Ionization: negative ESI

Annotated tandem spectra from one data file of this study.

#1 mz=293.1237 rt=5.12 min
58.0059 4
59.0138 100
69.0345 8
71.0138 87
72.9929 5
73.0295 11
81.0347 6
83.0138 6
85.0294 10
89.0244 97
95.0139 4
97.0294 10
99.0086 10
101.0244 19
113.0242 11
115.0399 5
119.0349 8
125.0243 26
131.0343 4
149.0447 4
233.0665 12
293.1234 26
C12H21O8-; most likely C12H22O8 as [M-H]-. No structure assigned. Estimated probability 0.96.
Annotated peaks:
59.0138 C2H3O2-
69.0345 C4H5O-
71.0138 C3H3O2-
72.9929 C2HO3-
73.0295 C3H5O2-
81.0347 C5H5O-
83.0138 C4H3O2-
85.0294 C4H5O2-
89.0244 C3H5O3-
97.0294 C5H5O2- (loss of C7H16O6)
99.0086 C4H3O3- (loss of C8H18O5)
101.0244 C4H5O3- (loss of C8H16O5)
113.0242 C5H5O3- (loss of C7H16O5)
115.0399 C5H7O3- (loss of C7H14O5)
119.0349 C4H7O4- (loss of C8H14O4)
125.0243 C6H5O3- (loss of C6H16O5)
131.0343 C5H7O4- (loss of C7H14O4)
233.0665 C9H13O7- (loss of C3H8O)
293.1234 C12H21O8- (precursor)

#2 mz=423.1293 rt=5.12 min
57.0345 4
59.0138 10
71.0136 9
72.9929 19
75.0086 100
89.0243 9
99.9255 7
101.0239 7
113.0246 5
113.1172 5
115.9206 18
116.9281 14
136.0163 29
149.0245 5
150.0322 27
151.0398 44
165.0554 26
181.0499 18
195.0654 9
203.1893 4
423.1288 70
Ion formula probably C20H23O10-. Estimated probability 0.81.
Annotated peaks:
57.0345 C3H5O-
59.0138 C2H3O2-
71.0136 C3H3O2-
72.9929 C2HO3-
75.0086 C2H3O3-
89.0243 C3H5O3-
101.0239 C4H5O3-
113.0246 C5H5O3-
136.0163 C7H4O3-•
149.0245 C8H5O3-
150.0322 C8H6O3-•
151.0398 C8H7O3-
165.0554 C9H9O3-
181.0499 C9H9O4-
195.0654 C10H11O4-
423.1288 C20H23O10- (precursor)

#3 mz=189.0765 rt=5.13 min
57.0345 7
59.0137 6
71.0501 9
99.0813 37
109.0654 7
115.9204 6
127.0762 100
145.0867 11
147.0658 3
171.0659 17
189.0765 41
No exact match. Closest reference: Malic acid, O=C(O)CC(O)C(=O)O ([M-H]- 133.0142), shifted by +56.0626 (+C4H8). Formula C8H14O5, [M-H]-. The scaffold is a hypothesis.
Annotated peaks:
59.0137 C2H3O2- (loss of C6H10O3)
71.0501 C4H7O- (loss of C4H6O4)
99.0813 C6H11O- (loss of C2H2O4)
127.0762 C7H11O2- (loss of CH2O3)
145.0867 C7H13O3- (loss of CO2)
171.0659 C8H11O4- (loss of H2O)
189.0765 C8H13O5- (precursor)

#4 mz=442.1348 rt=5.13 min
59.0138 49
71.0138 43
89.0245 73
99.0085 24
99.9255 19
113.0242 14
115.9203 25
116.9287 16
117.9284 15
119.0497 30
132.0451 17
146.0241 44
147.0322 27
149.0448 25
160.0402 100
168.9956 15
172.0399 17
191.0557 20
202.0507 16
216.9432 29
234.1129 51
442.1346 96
C19H24NO11-; most likely C19H25NO11 as [M-H]-. No structure assigned. Estimated probability 0.94.
Annotated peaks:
59.0138 C2H3O2-
71.0138 C3H3O2-
89.0245 C3H5O3-
99.0085 C4H3O3-
113.0242 C5H5O3-
119.0497 C8H7O-
132.0451 C8H6NO-
147.0322 C8H5NO2-•
149.0448 C5H9O5-
160.0402 C9H6NO2-
172.0399 C10H6NO2-
191.0557 C7H11O6-
202.0507 C11H8NO3-
234.1129 C13H16NO3-
442.1346 C19H24NO11- (precursor)

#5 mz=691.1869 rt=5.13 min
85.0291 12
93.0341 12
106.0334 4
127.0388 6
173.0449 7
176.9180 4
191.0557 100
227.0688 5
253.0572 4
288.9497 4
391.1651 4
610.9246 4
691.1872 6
C32H35O17-; most likely C32H36O17 as [M-H]-. No structure assigned. Class: Organooxygen compounds. Estimated probability 0.92.
Annotated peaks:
85.0291 C4H5O2-
93.0341 C6H5O-
173.0449 C7H9O5-
191.0557 C7H11O6-
691.1872 C32H35O17- (precursor)

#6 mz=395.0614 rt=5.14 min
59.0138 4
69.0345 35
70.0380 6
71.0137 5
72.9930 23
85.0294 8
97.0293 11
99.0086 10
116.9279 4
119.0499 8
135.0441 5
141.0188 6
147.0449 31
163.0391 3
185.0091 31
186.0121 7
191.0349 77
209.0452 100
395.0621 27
Ion formula probably C17H15O11-. Estimated probability 0.51.
Annotated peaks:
59.0138 C2H3O2-
69.0345 C4H5O-
71.0137 C3H3O2-
72.9930 C2HO3-
85.0294 C4H5O2-
97.0293 C5H5O2-
99.0086 C4H3O3-
119.0499 C8H7O-
135.0441 C8H7O2-
141.0188 C6H5O4-
147.0449 C9H7O2-
185.0091 C7H5O6-
191.0349 C10H7O4-
209.0452 C10H9O5- (loss of C7H6O6)
395.0621 C17H15O11- (precursor)

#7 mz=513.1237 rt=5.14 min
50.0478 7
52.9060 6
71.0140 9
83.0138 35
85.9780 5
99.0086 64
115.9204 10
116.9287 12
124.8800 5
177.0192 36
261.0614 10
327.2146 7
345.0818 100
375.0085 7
Ion formula probably C22H25O14-. Estimated probability 0.61.
Annotated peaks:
71.0140 C3H3O2-
83.0138 C4H3O2-
99.0086 C4H3O3-
177.0192 C9H5O4-
261.0614 C10H13O8-
345.0818 C14H17O10- (loss of C8H8O4)

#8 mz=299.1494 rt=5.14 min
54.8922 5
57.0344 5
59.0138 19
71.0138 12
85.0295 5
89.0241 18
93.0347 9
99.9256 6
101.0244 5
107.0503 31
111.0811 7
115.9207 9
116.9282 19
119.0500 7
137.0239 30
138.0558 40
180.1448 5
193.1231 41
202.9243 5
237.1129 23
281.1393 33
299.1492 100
Ion formula C15H23O6-; adduct and structure open. Estimated probability 0.94.
Annotated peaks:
57.0344 C3H5O-
59.0138 C2H3O2-
71.0138 C3H3O2-
85.0295 C4H5O2-
89.0241 C3H5O3-
93.0347 C6H5O-
101.0244 C4H5O3- (loss of C11H18O3)
107.0503 C7H7O- (loss of C8H16O5)
111.0811 C7H11O- (loss of C8H12O5)
119.0500 C8H7O- (loss of C7H16O5)
137.0239 C7H5O3- (loss of C8H18O3)
193.1231 C12H17O2- (loss of C3H6O4)
237.1129 C13H17O4- (loss of C2H6O2)
281.1393 C15H21O5- (loss of H2O)
299.1492 C15H23O6- (precursor)

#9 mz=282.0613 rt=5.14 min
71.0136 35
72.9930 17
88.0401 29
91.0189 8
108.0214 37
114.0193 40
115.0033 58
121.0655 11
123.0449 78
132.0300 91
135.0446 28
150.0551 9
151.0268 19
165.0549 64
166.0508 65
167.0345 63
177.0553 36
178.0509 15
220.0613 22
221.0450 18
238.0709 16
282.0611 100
C12H12NO7-; most likely C12H13NO7 as [M-H]-. No structure assigned. Class: Carboxylic acids and derivatives. Estimated probability 0.96.
Structure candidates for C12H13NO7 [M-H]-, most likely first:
0.06 COc1cc(C(=O)NC(CC(=O)O)C(=O)O)ccc1O (in silico)
0.04 2-[(2-hydroxy-4-methoxybenzoyl)amino]butanedioic acid, COc1ccc(C(=O)NC(CC(=O)O)C(=O)O)c(O)c1
0.03 COc1cc(O)ccc1C(=O)NC(CC(=O)O)C(=O)O (in silico)
0.87 something else
Annotated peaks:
71.0136 C3H3O2-
72.9930 C2HO3-
88.0401 C3H6NO2- (loss of C9H6O5)
108.0214 C6H4O2-•
114.0193 C4H4NO3- (loss of C8H8O4)
115.0033 C4H3O4- (loss of C8H9NO3)
121.0655 C8H9O- (loss of C4H3NO6)
123.0449 C7H7O2- (loss of C5H5NO5)
132.0300 C4H6NO4- (loss of C8H6O3)
135.0446 C8H7O2- (loss of C4H5NO5)
150.0551 C8H8NO2- (loss of C4H4O5)
151.0268 C7H5NO3-•
165.0549 C9H9O3- (loss of C3H3NO4)
166.0508 C8H8NO3- (loss of C4H4O4)
167.0345 C8H7O4- (loss of C4H5NO3)
177.0553 C10H9O3- (loss of C2H3NO4)
178.0509 C9H8NO3- (loss of C3H4O4)
220.0613 C11H10NO4- (loss of CH2O3)
221.0450 C11H9O5- (loss of CH3NO2)
238.0709 C11H12NO5- (loss of CO2)
282.0611 C12H12NO7- (precursor)

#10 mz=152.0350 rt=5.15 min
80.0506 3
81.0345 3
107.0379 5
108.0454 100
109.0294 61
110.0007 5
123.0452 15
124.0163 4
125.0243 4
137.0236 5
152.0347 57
Ion formula C7H6NO3-; adduct and structure open. Class: Benzene and substituted derivatives. Estimated probability 1.00.
Annotated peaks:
108.0454 C6H6NO- (loss of CO2)
109.0294 C6H5O2- (loss of HNCO)
152.0347 C7H6NO3- (precursor)

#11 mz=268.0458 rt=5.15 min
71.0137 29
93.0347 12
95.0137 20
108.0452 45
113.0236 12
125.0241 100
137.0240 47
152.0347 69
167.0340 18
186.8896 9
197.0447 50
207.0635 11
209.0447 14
C11H10NO7-; most likely C11H11NO7 as [M-H]-. No structure assigned. Estimated probability 0.71.
Annotated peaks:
71.0137 C3H3O2- (loss of C8H7NO5)
93.0347 C6H5O- (loss of C5H5NO6)
95.0137 C5H3O2- (loss of C6H7NO5)
108.0452 C6H6NO- (loss of C5H4O6)
113.0236 C5H5O3- (loss of C6H5NO4)
125.0241 C6H5O3- (loss of C5H5NO4)
137.0240 C7H5O3- (loss of C4H5NO4)
152.0347 C7H6NO3- (loss of C4H4O4)
167.0340 C8H7O4- (loss of C3H3NO3)
197.0447 C9H9O5- (loss of C2HNO2)
209.0447 C10H9O5- (loss of CHNO2)

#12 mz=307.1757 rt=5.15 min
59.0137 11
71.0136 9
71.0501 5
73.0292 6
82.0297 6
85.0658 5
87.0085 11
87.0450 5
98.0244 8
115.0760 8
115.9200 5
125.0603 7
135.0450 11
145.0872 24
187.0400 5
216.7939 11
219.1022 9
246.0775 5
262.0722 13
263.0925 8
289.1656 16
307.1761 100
Ion formula C14H27O7-; adduct and structure open. Estimated probability 0.90.
Annotated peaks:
59.0137 C2H3O2-
71.0136 C3H3O2-
71.0501 C4H7O-
73.0292 C3H5O2-
85.0658 C5H9O-
87.0085 C3H3O3-
87.0450 C4H7O2-
115.0760 C6H11O2- (loss of C8H16O5)
125.0603 C7H9O2- (loss of C7H18O5)
135.0450 C8H7O2- (loss of C6H20O5)
145.0872 C7H13O3- (loss of C7H14O4)
219.1022 C13H15O3- (loss of CH12O4)
289.1656 C14H25O6- (loss of H2O)
307.1761 C14H27O7- (precursor)

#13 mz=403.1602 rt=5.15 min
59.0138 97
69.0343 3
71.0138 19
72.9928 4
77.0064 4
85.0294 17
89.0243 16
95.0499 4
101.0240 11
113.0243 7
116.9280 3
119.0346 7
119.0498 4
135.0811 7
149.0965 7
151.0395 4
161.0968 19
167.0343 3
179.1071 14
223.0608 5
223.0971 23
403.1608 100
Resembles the [M-H]- spectrum of 12:4+3O fatty acyl hexoside (O=C(O)CC1CCC(=O)C1CC=CCCOC1OC(CO)C(O)C(O)C1O, m/z 387.1661); the precursor differs by +O. Ion C18H27O10-, neutral C18H28O10. Treat the relationship as a lead only.
Annotated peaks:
59.0138 C2H3O2-
71.0138 C3H3O2-
85.0294 C4H5O2-
89.0243 C3H5O3-
101.0240 C4H5O3-
113.0243 C5H5O3-
119.0346 C4H7O4-
179.1071 C11H15O2-
223.0971 C12H15O4- (loss of C6H12O6)
403.1608 C18H27O10- (precursor)

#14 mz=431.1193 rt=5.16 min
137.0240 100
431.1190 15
C18H23O12-; most likely C18H24O12 as [M-H]-. No structure assigned. Estimated probability 0.97.
Structure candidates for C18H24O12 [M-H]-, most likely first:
0.06 O=C(OC1OC(COC2OCC(O)C(O)C2O)C(O)C(O)C1O)c1ccc(O)cc1 (in silico)
0.04 O=C(O)c1ccc(OC2OC(COC3OCC(O)(CO)C3O)C(O)C(O)C2O)cc1
0.04 Apiosylglucosyl 4-hydroxybenzoate, O=C(OC1OC(COC2OCC(O)(CO)C2O)C(O)C(O)C1O)c1ccc(O)cc1
0.03 O=C(O)c1ccc(OC2OC(COC3OCC(O)C(O)C3O)C(O)C(O)C2O)cc1 (in silico)
0.83 something else
Annotated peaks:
137.0240 C7H5O3-
431.1190 C18H23O12- (precursor)

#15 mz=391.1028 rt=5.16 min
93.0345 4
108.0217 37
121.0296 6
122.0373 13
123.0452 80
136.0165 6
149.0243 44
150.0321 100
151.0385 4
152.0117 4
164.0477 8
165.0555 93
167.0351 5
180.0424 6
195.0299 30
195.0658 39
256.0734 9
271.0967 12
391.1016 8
Level 3: related to the [M-H]- ion of 3-methoxy-4-[2-methoxy-4-(1,2,3-trihydroxypropyl)phenoxy]benzoic acid, COc1cc(C(=O)O)ccc1Oc1ccc(C(O)C(O)CO)cc1OC, with +CO (+27.9949 Da). Ion C19H19O9-, neutral C19H20O9. The link is tentative.
Annotated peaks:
93.0345 C6H5O-
108.0217 C6H4O2-•
121.0296 C7H5O2-
122.0373 C7H6O2-•
123.0452 C7H7O2-
149.0243 C8H5O3-
150.0321 C8H6O3-•
165.0555 C9H9O3-
167.0351 C8H7O4-
195.0299 C9H7O5- (loss of C10H12O4)
195.0658 C10H11O4- (loss of C9H8O5)
271.0967 C16H15O4- (loss of C3H4O5)
391.1016 C19H19O9- (precursor)

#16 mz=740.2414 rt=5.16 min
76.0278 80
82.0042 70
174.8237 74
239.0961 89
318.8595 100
Unassigned.

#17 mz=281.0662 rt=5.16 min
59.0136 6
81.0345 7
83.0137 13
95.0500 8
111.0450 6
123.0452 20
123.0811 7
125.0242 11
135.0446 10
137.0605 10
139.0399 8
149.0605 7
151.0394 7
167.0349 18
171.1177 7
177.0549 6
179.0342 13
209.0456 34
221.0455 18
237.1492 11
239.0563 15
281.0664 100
Ion formula C13H13O7-; adduct and structure open. Estimated probability 0.99.
Annotated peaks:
59.0136 C2H3O2-
81.0345 C5H5O-
83.0137 C4H3O2- (loss of C9H10O5)
95.0500 C6H7O- (loss of C7H6O6)
111.0450 C6H7O2- (loss of C7H6O5)
123.0452 C7H7O2- (loss of C6H6O5)
125.0242 C6H5O3- (loss of C7H8O4)
135.0446 C8H7O2- (loss of C5H6O5)
137.0605 C8H9O2- (loss of C5H4O5)
139.0399 C7H7O3- (loss of C6H6O4)
149.0605 C9H9O2- (loss of C4H4O5)
151.0394 C8H7O3- (loss of C5H6O4)
167.0349 C8H7O4- (loss of C5H6O3)
177.0549 C10H9O3- (loss of C3H4O4)
179.0342 C9H7O4- (loss of C4H6O3)
209.0456 C10H9O5- (loss of C3H4O2)
221.0455 C11H9O5- (loss of C2H4O2)
239.0563 C11H11O6- (loss of C2H2O)
281.0664 C13H13O7- (precursor)

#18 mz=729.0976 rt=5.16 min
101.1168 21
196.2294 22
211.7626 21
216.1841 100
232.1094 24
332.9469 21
Unknown.

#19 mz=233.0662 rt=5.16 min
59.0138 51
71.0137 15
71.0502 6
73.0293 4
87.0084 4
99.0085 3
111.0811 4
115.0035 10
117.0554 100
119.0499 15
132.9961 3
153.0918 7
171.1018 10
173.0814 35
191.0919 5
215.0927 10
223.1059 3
Ion formula C9H13O7-; adduct and structure open. Estimated probability 0.97.
Annotated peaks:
59.0138 C2H3O2- (loss of C7H10O5)
71.0137 C3H3O2- (loss of C6H10O5)
71.0502 C4H7O- (loss of C5H6O6)
115.0035 C4H3O4- (loss of C5H10O3)
117.0554 C5H9O3- (loss of C4H4O4)
119.0499 C8H7O- (loss of CH6O6)

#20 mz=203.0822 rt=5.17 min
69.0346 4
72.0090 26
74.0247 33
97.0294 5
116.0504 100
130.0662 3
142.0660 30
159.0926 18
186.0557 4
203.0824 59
Tryptophan, C11H12N2O2, [M-H]-, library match (level 2). SMILES NC(Cc1c[nH]c2ccccc12)C(=O)O. Class: Organoheterocyclic compounds > Indoles and derivatives.
Annotated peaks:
72.0090 C2H2NO2- (loss of C9H9N)
74.0247 C2H4NO2- glycinate
116.0504 C8H6N- (piece *c1c[nH]c2ccccc12)
130.0662 C9H8N- (piece *Cc1c[nH]c2ccccc12)
142.0660 C10H8N- (loss of CH3NO2)
159.0926 C10H11N2- (loss of CO2)
186.0557 C11H8NO2- (loss of NH3)
203.0824 C11H11N2O2- (precursor)

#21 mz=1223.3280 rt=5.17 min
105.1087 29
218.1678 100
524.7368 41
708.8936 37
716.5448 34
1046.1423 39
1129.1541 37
Unknown.

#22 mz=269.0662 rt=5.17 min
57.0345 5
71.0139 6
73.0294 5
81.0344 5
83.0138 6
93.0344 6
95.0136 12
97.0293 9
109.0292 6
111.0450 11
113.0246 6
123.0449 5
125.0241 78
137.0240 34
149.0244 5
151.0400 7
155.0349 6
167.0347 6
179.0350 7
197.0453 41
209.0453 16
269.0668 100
Ion formula C12H13O7-; adduct and structure open. Estimated probability 1.00.
Annotated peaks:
57.0345 C3H5O-
71.0139 C3H3O2- (loss of C9H10O5)
73.0294 C3H5O2- (loss of C9H8O5)
81.0344 C5H5O- (loss of C7H8O6)
83.0138 C4H3O2- (loss of C8H10O5)
93.0344 C6H5O- (loss of C6H8O6)
95.0136 C5H3O2- (loss of C7H10O5)
97.0293 C5H5O2- (loss of C7H8O5)
109.0292 C6H5O2- (loss of C6H8O5)
111.0450 C6H7O2- (loss of C6H6O5)
113.0246 C5H5O3- (loss of C7H8O4)
123.0449 C7H7O2- (loss of C5H6O5)
125.0241 C6H5O3- (loss of C6H8O4)
137.0240 C7H5O3- (loss of C5H8O4)
149.0244 C8H5O3- (loss of C4H8O4)
151.0400 C8H7O3- (loss of C4H6O4)
155.0349 C7H7O4- (loss of C5H6O3)
167.0347 C8H7O4- (loss of C4H6O3)
179.0350 C9H7O4- (loss of C3H6O3)
197.0453 C9H9O5- (loss of C3H4O2)
209.0453 C10H9O5- (loss of C2H4O2)
269.0668 C12H13O7- (precursor)

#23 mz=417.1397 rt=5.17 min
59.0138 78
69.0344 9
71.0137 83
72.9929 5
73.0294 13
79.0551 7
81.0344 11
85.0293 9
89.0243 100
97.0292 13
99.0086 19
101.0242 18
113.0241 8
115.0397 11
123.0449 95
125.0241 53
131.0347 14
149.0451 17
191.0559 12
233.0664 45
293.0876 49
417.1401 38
Ion formula C18H25O11-; adduct and structure open. Estimated probability 1.00.
Annotated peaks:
59.0138 C2H3O2-
69.0344 C4H5O-
71.0137 C3H3O2-
72.9929 C2HO3-
73.0294 C3H5O2-
79.0551 C6H7-
81.0344 C5H5O-
85.0293 C4H5O2-
89.0243 C3H5O3-
97.0292 C5H5O2-
99.0086 C4H3O3-
101.0242 C4H5O3-
113.0241 C5H5O3-
115.0397 C5H7O3-
123.0449 C7H7O2-
125.0241 C6H5O3-
131.0347 C5H7O4-
149.0451 C5H9O5-
191.0559 C7H11O6-
233.0664 C9H13O7- (loss of C9H12O4)
293.0876 C11H17O9- (loss of C7H8O2)
417.1401 C18H25O11- (precursor)

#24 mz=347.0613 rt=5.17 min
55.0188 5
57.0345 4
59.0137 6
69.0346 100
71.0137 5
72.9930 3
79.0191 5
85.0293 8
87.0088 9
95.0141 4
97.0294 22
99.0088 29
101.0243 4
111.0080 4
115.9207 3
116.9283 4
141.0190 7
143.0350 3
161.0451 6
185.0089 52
C13H15O11-; most likely C13H16O11 as [M-H]-. No structure assigned. Estimated probability 0.82.
Annotated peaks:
55.0188 C3H3O-
57.0345 C3H5O-
59.0137 C2H3O2-
69.0346 C4H5O-
71.0137 C3H3O2-
79.0191 C5H3O-
85.0293 C4H5O2-
87.0088 C3H3O3-
97.0294 C5H5O2-
99.0088 C4H3O3-
101.0243 C4H5O3-
141.0190 C6H5O4-
161.0451 C6H9O5- (loss of C7H6O6)
185.0089 C7H5O6- (loss of C6H10O5)

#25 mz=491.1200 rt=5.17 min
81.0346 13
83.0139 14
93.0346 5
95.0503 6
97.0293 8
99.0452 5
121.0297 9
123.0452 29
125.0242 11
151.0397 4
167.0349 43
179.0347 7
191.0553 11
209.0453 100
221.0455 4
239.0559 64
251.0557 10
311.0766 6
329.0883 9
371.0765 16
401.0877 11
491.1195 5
C23H23O12-; most likely C23H24O12 as [M-H]-. No structure assigned. Estimated probability 0.92.
Annotated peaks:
81.0346 C5H5O-
83.0139 C4H3O2-
93.0346 C6H5O-
95.0503 C6H7O-
97.0293 C5H5O2-
99.0452 C5H7O2-
121.0297 C7H5O2-
123.0452 C7H7O2-
125.0242 C6H5O3-
151.0397 C8H7O3-
167.0349 C8H7O4-
179.0347 C9H7O4-
191.0553 C7H11O6-
209.0453 C10H9O5-
221.0455 C11H9O5-
239.0559 C11H11O6-
251.0557 C12H11O6-
311.0766 C14H15O8- (loss of C9H8O4)
371.0765 C19H15O8- (loss of C4H8O4)
401.0877 C20H17O9- (loss of C3H6O3)
491.1195 C23H23O12- (precursor)
